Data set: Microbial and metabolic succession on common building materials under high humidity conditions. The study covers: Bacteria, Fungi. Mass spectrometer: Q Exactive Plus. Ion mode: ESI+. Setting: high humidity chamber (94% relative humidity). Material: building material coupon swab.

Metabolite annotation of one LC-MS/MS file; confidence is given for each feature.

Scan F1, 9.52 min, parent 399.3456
Mz=95.0857 ab=100.0 annotation=C7H11+
Mz=81.0702 ab=92.0 annotation=C6H9+
Mz=109.1011 ab=61.8 annotation=C8H13+
Mz=67.0547 ab=51.8 annotation=C5H7+
Mz=123.1168 ab=28.8 annotation=C9H15+
Mz=83.0859 ab=27.1 annotation=C6H11+
Mz=363.3234 ab=24.8
Mz=69.0704 ab=21.8 annotation=C5H9+
Mz=57.0705 ab=10.6 annotation=C4H9+
Mz=121.1010 ab=10.5 annotation=C9H13+
Mz=97.1014 ab=10.5 annotation=C7H13+
Mz=135.1165 ab=9.8 annotation=C10H15+
Mz=93.0701 ab=9.0 annotation=C7H9+
Mz=137.1324 ab=6.0 annotation=C10H17+
Mz=244.1475 ab=5.4
Mz=345.3165 ab=5.2 annotation=C24H41O+ loss of 3 H2O
Mz=147.1167 ab=5.1 annotation=C11H15+
Mz=107.0855 ab=4.8 annotation=C8H11+
Mz=96.0891 ab=4.7
Mz=105.0700 ab=4.7 annotation=C8H9+
Mz=149.1320 ab=4.6 annotation=C11H17+
Mz=119.0855 ab=4.5 annotation=C9H11+
-> Likely formula C24H46O4 ([M+H]+, ion C24H47O4+). (p = 0.83).
Chance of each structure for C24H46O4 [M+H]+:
  Dilauroyl peroxide, CCCCCCCCCCCC(=O)OOC(=O)CCCCCCCCCCC, p=7%
  CCCCCCCCCCCCCCCCC(C)(O)CC1(C)OC(=O)CC1O, p=4%
  not listed, p=89%

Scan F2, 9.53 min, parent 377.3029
Mz=377.3027 ab=100.0 annotation=C24H41O3+ (precursor)
Mz=81.0703 ab=31.7 annotation=C6H9+
Mz=359.2926 ab=29.7 annotation=C24H39O2+ loss of H2O
Mz=95.0859 ab=26.5 annotation=C7H11+
Mz=149.1328 ab=18.2 annotation=C11H17+
Mz=93.0705 ab=15.7 annotation=C7H9+
Mz=67.0547 ab=11.0 annotation=C5H7+
Mz=135.1165 ab=10.9 annotation=C10H15+
Mz=100.1122 ab=9.4
Mz=109.1014 ab=9.0 annotation=C8H13+
Mz=131.0854 ab=8.4 annotation=C10H11+
Mz=79.0545 ab=8.3 annotation=C6H7+
Mz=83.0860 ab=8.3 annotation=C6H11+
Mz=161.1325 ab=8.2 annotation=C12H17+
Mz=121.1011 ab=7.9 annotation=C9H13+
Mz=75.0265 ab=7.7
Mz=107.0858 ab=6.7 annotation=C8H11+
Mz=187.1476 ab=5.8 annotation=C14H19+ loss of C10H22O3
Mz=69.0704 ab=5.6 annotation=C5H9+
Mz=331.2948 ab=5.6
Mz=105.0702 ab=5.5 annotation=C8H9+
Mz=97.1010 ab=5.2 annotation=C7H13+
-> Composition C24H41O3+; not identified further. (p = 1.00)

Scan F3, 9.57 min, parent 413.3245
Mz=377.3038 ab=100.0 annotation=C24H41O3+ loss of 2 H2O
Mz=359.2924 ab=61.3 annotation=C24H39O2+ loss of 3 H2O
Mz=81.0703 ab=58.4 annotation=C6H9+
Mz=95.0857 ab=54.4 annotation=C7H11+
Mz=67.0548 ab=37.7 annotation=C5H7+
Mz=149.1319 ab=35.9 annotation=C11H17+
Mz=109.1013 ab=33.2 annotation=C8H13+
Mz=181.1589 ab=29.2 annotation=C12H21O+
Mz=93.0701 ab=26.3 annotation=C7H9+
Mz=121.1008 ab=25.0 annotation=C9H13+
Mz=107.0859 ab=22.1 annotation=C8H11+
Mz=57.0706 ab=21.8 annotation=C4H9+
Mz=83.0859 ab=20.1 annotation=C6H11+
Mz=131.0853 ab=19.4 annotation=C10H11+
Mz=69.0703 ab=18.7 annotation=C5H9+
Mz=135.1166 ab=18.2 annotation=C10H15+
Mz=161.1327 ab=18.1 annotation=C12H17+
Mz=105.0700 ab=17.9 annotation=C8H9+
Mz=159.1166 ab=16.1 annotation=C12H15+
Mz=119.0855 ab=16.0 annotation=C9H11+
Mz=219.1745 ab=15.2 annotation=C15H23O+ loss of C9H22O4
Mz=179.1428 ab=14.8 annotation=C12H19O+
-> Likely formula C24H44O5 ([M+H]+, ion C24H45O5+). (p = 0.74)

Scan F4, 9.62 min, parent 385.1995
Mz=147.0437 ab=100.0 annotation=C9H7O2+
Mz=247.1688 ab=93.9 annotation=C16H23O2+ loss of C7H6O3
Mz=245.1533 ab=60.3 annotation=C16H21O2+ loss of C7H8O3
Mz=246.1608 ab=57.1 annotation=C16H22O2+•
Mz=161.0595 ab=56.3 annotation=C10H9O2+
Mz=135.0441 ab=43.0 annotation=C8H7O2+
Mz=81.0703 ab=29.0 annotation=C6H9+
Mz=107.0492 ab=27.9 annotation=C7H7O+
Mz=139.0388 ab=16.8 annotation=C7H7O3+
Mz=145.0650 ab=16.5 annotation=C10H9O+
Mz=67.0547 ab=15.1 annotation=C5H7+
Mz=121.0284 ab=11.9 annotation=C7H5O2+
Mz=133.0650 ab=11.4 annotation=C9H9O+
Mz=367.1880 ab=10.2
Mz=248.1726 ab=10.1
Mz=157.0643 ab=10.0 annotation=C11H9O+
Mz=217.1227 ab=9.1 annotation=C14H17O2+ loss of C9H12O3
Mz=159.0806 ab=8.7 annotation=C11H11O+
Mz=185.0962 ab=8.6 annotation=C13H13O+
Mz=342.6746 ab=8.0
Mz=313.7242 ab=7.6
Mz=343.0823 ab=7.6
-> Precursor ion composition C23H29O5+; no structure assigned.

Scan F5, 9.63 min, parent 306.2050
Mz=306.2051 ab=100.0 annotation=C18H28NO3+ (precursor)
Mz=288.1947 ab=65.3 annotation=C18H26NO2+ loss of H2O
Mz=176.0700 ab=12.3 annotation=C10H10NO2+ loss of C8H18O
Mz=161.0591 ab=9.0 annotation=C10H9O2+ loss of C8H19NO
Mz=289.1985 ab=8.5
Mz=287.2213 ab=5.8
Mz=173.0958 ab=3.1 annotation=C12H13O+ loss of C6H15NO2
Mz=145.0644 ab=3.0 annotation=C10H9O+ loss of C8H19NO2
Mz=133.0644 ab=3.0 annotation=C9H9O+ loss of C9H19NO2
Mz=147.0798 ab=2.9 annotation=C10H11O+ loss of C8H17NO2
Mz=227.1421 ab=2.9 annotation=C16H19O+ loss of C2H9NO2
Mz=245.1527 ab=2.4
Mz=75.0266 ab=1.8
Mz=185.0959 ab=1.5
Mz=175.0750 ab=1.4
Mz=95.0859 ab=1.3
-> Likely formula C18H27NO3 ([M+H]+, ion C18H28NO3+). (p = 0.85)
